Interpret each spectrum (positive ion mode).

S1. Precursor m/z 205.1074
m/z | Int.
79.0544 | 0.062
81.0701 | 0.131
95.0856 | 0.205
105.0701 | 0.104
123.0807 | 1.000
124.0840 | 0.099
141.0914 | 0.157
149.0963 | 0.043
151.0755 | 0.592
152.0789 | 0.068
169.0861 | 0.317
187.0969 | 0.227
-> C9H17O5+; most likely C9H16O5 as [M+H]+. No structure assigned. Estimated probability 0.98. RT = 1.8 min.
Fragment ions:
- 79.0544 C6H7+
- 81.0701 C6H9+
- 95.0856 C7H11+
- 105.0701 C8H9+
- 123.0807 C8H11O+ (loss of CH6O4)
- 141.0914 C8H13O2+ (loss of CH2O2 + H2O)
- 151.0755 C9H11O2+ (loss of 3 H2O)
- 169.0861 C9H13O3+ (loss of 2 H2O)
- 187.0969 C9H15O4+ (loss of H2O)

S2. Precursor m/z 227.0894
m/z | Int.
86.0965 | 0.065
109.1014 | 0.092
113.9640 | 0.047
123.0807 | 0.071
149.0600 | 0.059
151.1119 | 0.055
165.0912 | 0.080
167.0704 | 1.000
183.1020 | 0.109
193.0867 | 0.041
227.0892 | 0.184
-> C9H16NaO5+; most likely C9H16O5 as [M+Na]+. No structure assigned. Another ion of the same compound would help confirm this. Estimated probability 0.92. RT = 1.8 min.
Fragment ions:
- 109.1014 C8H13+
- 123.0807 C8H11O+
- 149.0600 C9H9O2+ (loss of H7NaO3)
- 167.0704 C9H11O3+ (loss of H5NaO2)
- 227.0892 C9H16NaO5+ precursor

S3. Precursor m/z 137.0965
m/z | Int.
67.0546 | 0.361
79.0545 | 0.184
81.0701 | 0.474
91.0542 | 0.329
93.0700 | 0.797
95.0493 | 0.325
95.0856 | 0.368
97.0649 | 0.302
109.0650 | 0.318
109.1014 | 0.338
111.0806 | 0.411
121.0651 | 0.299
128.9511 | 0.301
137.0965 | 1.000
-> Composition C9H13O+; not identified further. Estimated probability 1.00. RT = 1.8 min.
Fragment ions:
- 67.0546 C5H7+ (loss of C4H6O)
- 79.0545 C6H7+ (loss of C3H6O)
- 81.0701 C6H9+ (loss of C3H4O)
- 91.0542 C7H7+ (loss of C2H6O)
- 93.0700 C7H9+ (loss of C2H4O)
- 95.0493 C6H7O+ (loss of C3H6)
- 95.0856 C7H11+ (loss of C2H2O)
- 97.0649 C6H9O+ (loss of C3H4)
- 109.0650 C7H9O+ (loss of C2H4)
- 109.1014 C8H13+ (loss of CO)
- 111.0806 C7H11O+ (loss of C2H2)
- 121.0651 C8H9O+ (loss of CH4)
- 137.0965 C9H13O+ precursor

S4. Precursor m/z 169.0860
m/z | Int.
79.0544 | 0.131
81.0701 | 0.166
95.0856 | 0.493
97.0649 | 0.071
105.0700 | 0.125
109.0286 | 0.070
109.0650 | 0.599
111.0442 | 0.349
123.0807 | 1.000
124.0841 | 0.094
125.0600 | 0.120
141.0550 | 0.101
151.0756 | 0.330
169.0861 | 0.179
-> Composition C9H13O3+; not identified further. Estimated probability 1.00. RT = 1.8 min.
Fragment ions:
- 79.0544 C6H7+ (loss of C3H6O3)
- 81.0701 C6H9+ (loss of C3H4O3)
- 95.0856 C7H11+ (loss of C2H2O3)
- 97.0649 C6H9O+ (loss of C3H4O2)
- 105.0700 C8H9+ (loss of CH2O2 + H2O)
- 109.0286 C6H5O2+ (loss of C3H8O)
- 109.0650 C7H9O+ (loss of C2H4O2)
- 111.0442 C6H7O2+ (loss of C3H6O)
- 123.0807 C8H11O+ (loss of CH2O2)
- 125.0600 C7H9O2+ (loss of C2H4O)
- 141.0550 C7H9O3+ (loss of C2H4)
- 151.0756 C9H11O2+ (loss of H2O)
- 169.0861 C9H13O3+ precursor

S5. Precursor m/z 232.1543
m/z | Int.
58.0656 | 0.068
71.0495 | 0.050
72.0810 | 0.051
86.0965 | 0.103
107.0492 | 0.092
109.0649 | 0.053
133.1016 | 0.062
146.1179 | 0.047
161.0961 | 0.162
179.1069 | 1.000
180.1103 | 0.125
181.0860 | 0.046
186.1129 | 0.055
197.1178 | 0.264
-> C11H22NO4+; most likely C11H18O4 as [M+NH4]+. No structure assigned. Estimated probability 0.97. RT = 1.8 min.
Fragment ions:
- 71.0495 C4H7O+
- 107.0492 C7H7O+
- 109.0649 C7H9O+
- 133.1016 C10H13+ (loss of CH9NO4)
- 161.0961 C11H13O+ (loss of H9NO3)
- 179.1069 C11H15O2+ (loss of 2 H2O + NH3)
- 186.1129 C9H16NO3+ (loss of C2H6O)
- 197.1178 C11H17O3+ (loss of H2O + NH3)

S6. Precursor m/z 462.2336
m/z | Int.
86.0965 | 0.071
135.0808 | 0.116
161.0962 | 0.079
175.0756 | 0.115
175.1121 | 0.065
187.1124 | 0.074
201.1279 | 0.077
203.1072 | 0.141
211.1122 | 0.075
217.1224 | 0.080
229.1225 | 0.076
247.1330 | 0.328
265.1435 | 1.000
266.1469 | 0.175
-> Composition C21H36NO10+; not identified further. Class: Prenol lipids. Estimated probability 0.99. RT = 1.8 min.
Fragment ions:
- 135.0808 C9H11O+
- 161.0962 C11H13O+
- 175.0756 C11H11O2+
- 175.1121 C12H15O+
- 187.1124 C13H15O+
- 201.1279 C14H17O+
- 203.1072 C13H15O2+
- 211.1122 C15H15O+
- 217.1224 C14H17O2+
- 229.1225 C15H17O2+
- 247.1330 C15H19O3+
- 265.1435 C15H21O4+

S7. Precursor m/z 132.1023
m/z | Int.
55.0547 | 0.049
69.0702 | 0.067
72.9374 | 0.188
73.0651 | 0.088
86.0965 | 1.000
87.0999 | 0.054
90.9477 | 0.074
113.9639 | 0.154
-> C6H14NO2+; most likely C6H13NO2 as [M+H]+. No structure assigned. Class: Carboxylic acids and derivatives. Estimated probability 0.98. RT = 1.8 min.
Fragment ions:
- 55.0547 C4H7+ (loss of C2H7NO2)
- 69.0702 C5H9+ (loss of CH5NO2)
- 73.0651 C4H9O+ (loss of C2H5NO)
- 86.0965 C5H12N+ (loss of CH2O2)
Chance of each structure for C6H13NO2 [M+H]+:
- Leucine, CC(C)CC(N)C(=O)O (22%)
- Isoleucine, CCC(C)C(N)C(=O)O (12%)
- Norleucine, CCCCC(N)C(=O)O (5%)
- not listed (61%)

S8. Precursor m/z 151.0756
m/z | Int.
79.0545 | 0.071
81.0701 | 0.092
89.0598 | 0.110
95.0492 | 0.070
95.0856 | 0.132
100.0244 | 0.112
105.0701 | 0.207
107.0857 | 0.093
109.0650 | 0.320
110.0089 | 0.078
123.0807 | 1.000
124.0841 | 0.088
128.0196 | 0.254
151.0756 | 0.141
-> Composition C9H11O2+; not identified further. Estimated probability 0.96. RT = 1.8 min.
Fragment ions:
- 79.0545 C6H7+ (loss of C3H4O2)
- 81.0701 C6H9+ (loss of C3H2O2)
- 95.0492 C6H7O+ (loss of C3H4O)
- 95.0856 C7H11+ (loss of C2O2)
- 105.0701 C8H9+ (loss of CH2O2)
- 107.0857 C8H11+ (loss of CO2)
- 109.0650 C7H9O+ (loss of C2H2O)
- 123.0807 C8H11O+ (loss of CO)
- 151.0756 C9H11O2+ precursor

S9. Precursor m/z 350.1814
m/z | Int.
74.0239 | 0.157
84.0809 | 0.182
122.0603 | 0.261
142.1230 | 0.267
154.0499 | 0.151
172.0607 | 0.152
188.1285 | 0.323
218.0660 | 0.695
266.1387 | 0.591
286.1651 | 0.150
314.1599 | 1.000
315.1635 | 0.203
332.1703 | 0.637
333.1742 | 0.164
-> C15H28NO8+; most likely C15H27NO8 as [M+H]+. No structure assigned. Estimated probability 1.00. RT = 1.9 min.
Fragment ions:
- 74.0239 C2H4NO2+
- 84.0809 C5H10N+
- 122.0603 C7H8NO+
- 142.1230 C8H16NO+
- 154.0499 C7H8NO3+
- 172.0607 C7H10NO4+
- 188.1285 C9H18NO3+
- 218.0660 C8H12NO6+
- 266.1387 C14H20NO4+ (loss of CH8O4)
- 286.1651 C14H24NO5+ (loss of CH2O2 + H2O)
- 314.1599 C15H24NO6+ (loss of 2 H2O)
- 332.1703 C15H26NO7+ (loss of H2O)

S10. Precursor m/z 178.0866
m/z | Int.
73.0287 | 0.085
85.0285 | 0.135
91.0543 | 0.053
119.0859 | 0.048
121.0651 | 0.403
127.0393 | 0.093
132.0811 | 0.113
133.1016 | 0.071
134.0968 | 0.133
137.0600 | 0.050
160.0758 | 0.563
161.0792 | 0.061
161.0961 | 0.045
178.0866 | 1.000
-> Tentative composition C10H12NO2+. Estimated probability 0.81. RT = 1.9 min.
Fragment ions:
- 73.0287 C3H5O2+
- 85.0285 C4H5O2+ (loss of C6H7N)
- 91.0543 C7H7+ (loss of C3H5NO2)
- 119.0859 C9H11+ (loss of CHNO2)
- 121.0651 C8H9O+ (loss of C2H3NO)
- 132.0811 C9H10N+ (loss of CH2O2)
- 134.0968 C9H12N+ (loss of CO2)
- 137.0600 C8H9O2+ (loss of C2H3N)
- 160.0758 C10H10NO+ (loss of H2O)
- 178.0866 C10H12NO2+ precursor

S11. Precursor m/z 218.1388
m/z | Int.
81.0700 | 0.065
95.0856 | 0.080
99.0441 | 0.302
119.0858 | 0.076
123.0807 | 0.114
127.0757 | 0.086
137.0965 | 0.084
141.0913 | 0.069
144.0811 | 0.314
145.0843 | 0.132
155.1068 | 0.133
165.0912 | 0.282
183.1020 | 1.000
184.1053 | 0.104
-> Composition C10H20NO4+; not identified further. Estimated probability 1.00. RT = 1.9 min.
Fragment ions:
- 81.0700 C6H9+
- 95.0856 C7H11+
- 99.0441 C5H7O2+
- 119.0858 C9H11+ (loss of CH9NO4)
- 123.0807 C8H11O+ (loss of C2H9NO3)
- 127.0757 C7H11O2+ (loss of C3H9NO2)
- 137.0965 C9H13O+ (loss of CH7NO3)
- 141.0913 C8H13O2+ (loss of C2H7NO2)
- 155.1068 C9H15O2+ (loss of CH5NO2)
- 165.0912 C10H13O2+ (loss of 2 H2O + NH3)
- 183.1020 C10H15O3+ (loss of H2O + NH3)

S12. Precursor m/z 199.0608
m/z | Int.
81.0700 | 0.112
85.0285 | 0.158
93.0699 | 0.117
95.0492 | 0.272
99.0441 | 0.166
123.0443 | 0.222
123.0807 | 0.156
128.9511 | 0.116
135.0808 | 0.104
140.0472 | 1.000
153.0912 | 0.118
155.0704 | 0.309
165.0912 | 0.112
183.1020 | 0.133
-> C9H11O5+; most likely C9H10O5 as [M+H]+. No structure assigned. Class: Benzene and substituted derivatives. Estimated probability 0.94. RT = 1.9 min.
Fragment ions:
- 81.0700 C6H9+
- 85.0285 C4H5O2+
- 93.0699 C7H9+
- 95.0492 C6H7O+
- 99.0441 C5H7O2+
- 123.0443 C7H7O2+ (loss of C2H4O3)
- 140.0472 C7H8O3+•
- 155.0704 C8H11O3+ (loss of CO2)
Chance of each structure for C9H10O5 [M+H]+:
- Syringic acid, COc1cc(C(=O)O)cc(OC)c1O (30%)
- 3-Hydroxy-4,5-dimethoxybenzoic acid, COc1cc(C(=O)O)cc(O)c1OC (17%)
- not listed (53%)

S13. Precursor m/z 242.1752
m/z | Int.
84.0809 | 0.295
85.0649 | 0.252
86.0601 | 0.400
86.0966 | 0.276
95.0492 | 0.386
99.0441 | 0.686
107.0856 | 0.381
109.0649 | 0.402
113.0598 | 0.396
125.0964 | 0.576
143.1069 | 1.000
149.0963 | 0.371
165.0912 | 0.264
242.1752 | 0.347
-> Composition C13H24NO3+; not identified further. Estimated probability 0.98. RT = 1.9 min.
Fragment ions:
- 85.0649 C5H9O+
- 95.0492 C6H7O+
- 99.0441 C5H7O2+
- 107.0856 C8H11+
- 109.0649 C7H9O+
- 113.0598 C6H9O2+
- 125.0964 C8H13O+
- 143.1069 C8H15O2+ (loss of C5H9NO)
- 149.0963 C10H13O+ (loss of C3H11NO2)
- 165.0912 C10H13O2+ (loss of C3H11NO)
- 242.1752 C13H24NO3+ precursor

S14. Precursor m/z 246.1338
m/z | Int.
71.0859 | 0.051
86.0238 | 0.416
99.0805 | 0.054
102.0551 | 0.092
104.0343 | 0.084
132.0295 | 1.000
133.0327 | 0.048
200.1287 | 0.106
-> C11H20NO5+; most likely C11H19NO5 as [M+H]+. No structure assigned. Class: Carboxylic acids and derivatives. Estimated probability 0.99. RT = 2.0 min.
Fragment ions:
- 71.0859 C5H11+
- 86.0238 C3H4NO2+
- 99.0805 C6H11O+
- 102.0551 C4H8NO2+
- 104.0343 C3H6NO3+
- 132.0295 C4H6NO4+
- 200.1287 C10H18NO3+ (loss of CH2O2)
Chance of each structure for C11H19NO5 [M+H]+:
- CCCCCC(=O)CC(NCC(=O)O)C(=O)O (in silico) (20%)
- not listed (80%)

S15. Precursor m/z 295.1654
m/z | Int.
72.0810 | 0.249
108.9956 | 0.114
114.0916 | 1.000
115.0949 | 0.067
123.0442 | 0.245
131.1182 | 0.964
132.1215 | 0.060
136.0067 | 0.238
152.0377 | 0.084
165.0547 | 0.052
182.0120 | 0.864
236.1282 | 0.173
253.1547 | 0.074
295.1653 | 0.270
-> C15H23N2O4+; most likely C15H22N2O4 as [M+H]+. No structure assigned. Class: Phenols. Estimated probability 0.94. RT = 2.0 min.
Fragment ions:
- 72.0810 C4H10N+
- 114.0916 C6H12NO+
- 123.0442 C7H7O2+
- 131.1182 C6H15N2O+
- 165.0547 C9H9O3+
- 236.1282 C13H18NO3+ (loss of C2H5NO)
- 253.1547 C13H21N2O3+ (loss of C2H2O)
- 295.1653 C15H23N2O4+ precursor
Chance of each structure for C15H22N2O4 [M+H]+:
- CC(=O)NCCCCNC(=O)CCc1ccc(O)c(O)c1 (in silico) (22%)
- not listed (78%)

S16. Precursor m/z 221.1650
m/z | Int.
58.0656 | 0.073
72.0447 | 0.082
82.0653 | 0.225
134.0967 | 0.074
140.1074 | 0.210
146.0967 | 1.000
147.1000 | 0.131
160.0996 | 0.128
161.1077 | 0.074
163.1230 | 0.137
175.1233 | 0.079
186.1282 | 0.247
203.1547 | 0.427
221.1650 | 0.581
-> C13H21N2O+; most likely C13H20N2O as [M+H]+. No structure assigned. Estimated probability 0.85. RT = 2.0 min.
Fragment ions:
- 58.0656 C3H8N+
- 72.0447 C3H6NO+
- 82.0653 C5H8N+
- 134.0967 C9H12N+ (loss of C4H9NO)
- 140.1074 C8H14NO+ (loss of C5H7N)
- 146.0967 C10H12N+ (loss of C3H9NO)
- 160.0996 C10H12N2+•
- 161.1077 C10H13N2+ (loss of C3H8O)
- 163.1230 C10H15N2+ (loss of C3H6O)
- 175.1233 C11H15N2+ (loss of C2H6O)
- 186.1282 C13H16N+ (loss of H2O + NH3)
- 203.1547 C13H19N2+ (loss of H2O)
- 221.1650 C13H21N2O+ precursor

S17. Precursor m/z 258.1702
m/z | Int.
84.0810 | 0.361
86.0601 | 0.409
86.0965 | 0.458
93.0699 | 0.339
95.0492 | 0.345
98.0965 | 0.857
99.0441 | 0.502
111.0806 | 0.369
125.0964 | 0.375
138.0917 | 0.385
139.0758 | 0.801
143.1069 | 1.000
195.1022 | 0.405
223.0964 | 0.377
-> Composition C13H24NO4+; not identified further. Estimated probability 0.98. RT = 2.0 min.
Fragment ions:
- 93.0699 C7H9+
- 95.0492 C6H7O+
- 99.0441 C5H7O2+
- 111.0806 C7H11O+
- 125.0964 C8H13O+
- 139.0758 C8H11O2+
- 143.1069 C8H15O2+
- 195.1022 C11H15O3+ (loss of C2H9NO)

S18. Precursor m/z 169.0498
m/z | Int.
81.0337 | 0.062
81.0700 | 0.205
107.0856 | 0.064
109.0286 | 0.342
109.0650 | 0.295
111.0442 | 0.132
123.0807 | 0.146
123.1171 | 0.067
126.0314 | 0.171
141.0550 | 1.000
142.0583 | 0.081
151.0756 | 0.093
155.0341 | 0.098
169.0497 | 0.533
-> C8H9O4+; most likely C8H8O4 as [M+H]+. No structure assigned. Estimated probability 0.96. RT = 2.0 min.
Fragment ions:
- 81.0337 C5H5O+ (loss of C3H4O3)
- 81.0700 C6H9+ (loss of C2O4)
- 109.0286 C6H5O2+ (loss of C2H4O2)
- 111.0442 C6H7O2+ (loss of C2H2O2)
- 126.0314 C6H6O3+•
- 141.0550 C7H9O3+ (loss of CO)
- 155.0341 C7H7O4+ (loss of CH2)
- 169.0497 C8H9O4+ precursor
Chance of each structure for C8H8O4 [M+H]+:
- 2,6-Dimethoxyquinone, COC1=CC(=O)C=C(OC)C1=O (18%)
- 2,5-Dimethoxy-1,4-benzoquinone, COC1=CC(=O)C(OC)=CC1=O (14%)
- 4,5-dimethoxycyclohexa-3,5-diene-1,2-dione, COC1=CC(=O)C(=O)C=C1OC (5%)
- 3,5-dimethoxycyclohexa-3,5-diene-1,2-dione, COC1=CC(=O)C(=O)C(OC)=C1 (4%)
- not listed (59%)

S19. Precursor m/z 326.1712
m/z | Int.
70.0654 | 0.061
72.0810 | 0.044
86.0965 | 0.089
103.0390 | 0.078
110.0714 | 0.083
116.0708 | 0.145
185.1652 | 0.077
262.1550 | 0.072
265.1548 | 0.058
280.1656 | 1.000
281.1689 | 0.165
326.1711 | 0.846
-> C15H24N3O5+; most likely C15H23N3O5 as [M+H]+. No structure assigned. Estimated probability 0.80. RT = 2.0 min.
Fragment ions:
- 70.0654 C4H8N+
- 72.0810 C4H10N+
- 86.0965 C5H12N+
- 103.0390 C4H7O3+
- 110.0714 C5H8N3+
- 116.0708 C5H10NO2+
- 185.1652 C10H21N2O+
- 262.1550 C14H20N3O2+ (loss of CH2O2 + H2O)
- 265.1548 C14H21N2O3+ (loss of CH3NO2)
- 280.1656 C14H22N3O3+ (loss of CH2O2)
- 326.1711 C15H24N3O5+ precursor

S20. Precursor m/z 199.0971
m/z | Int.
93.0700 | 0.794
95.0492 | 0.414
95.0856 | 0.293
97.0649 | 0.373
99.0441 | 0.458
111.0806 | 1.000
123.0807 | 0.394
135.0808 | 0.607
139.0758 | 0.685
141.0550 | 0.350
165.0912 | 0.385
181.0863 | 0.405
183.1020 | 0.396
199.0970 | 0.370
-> Composition C10H15O4+; not identified further. Estimated probability 0.99. RT = 2.0 min.
Fragment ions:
- 93.0700 C7H9+
- 95.0492 C6H7O+
- 95.0856 C7H11+
- 97.0649 C6H9O+
- 99.0441 C5H7O2+
- 111.0806 C7H11O+ (loss of C3H4O3)
- 123.0807 C8H11O+ (loss of C2H4O3)
- 135.0808 C9H11O+ (loss of CH2O2 + H2O)
- 139.0758 C8H11O2+ (loss of C2H4O2)
- 141.0550 C7H9O3+ (loss of C3H6O)
- 181.0863 C10H13O3+ (loss of H2O)
- 199.0970 C10H15O4+ precursor
Chance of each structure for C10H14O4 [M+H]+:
- 1-(2-methyl-5-oxooxolan-2-yl)pentane-1,4-dione, CC(=O)CCC(=O)C1(C)CCC(=O)O1 (13%)
- not listed (87%)

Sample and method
Species: Homo sapiens
MS platform: Q Exactive
Study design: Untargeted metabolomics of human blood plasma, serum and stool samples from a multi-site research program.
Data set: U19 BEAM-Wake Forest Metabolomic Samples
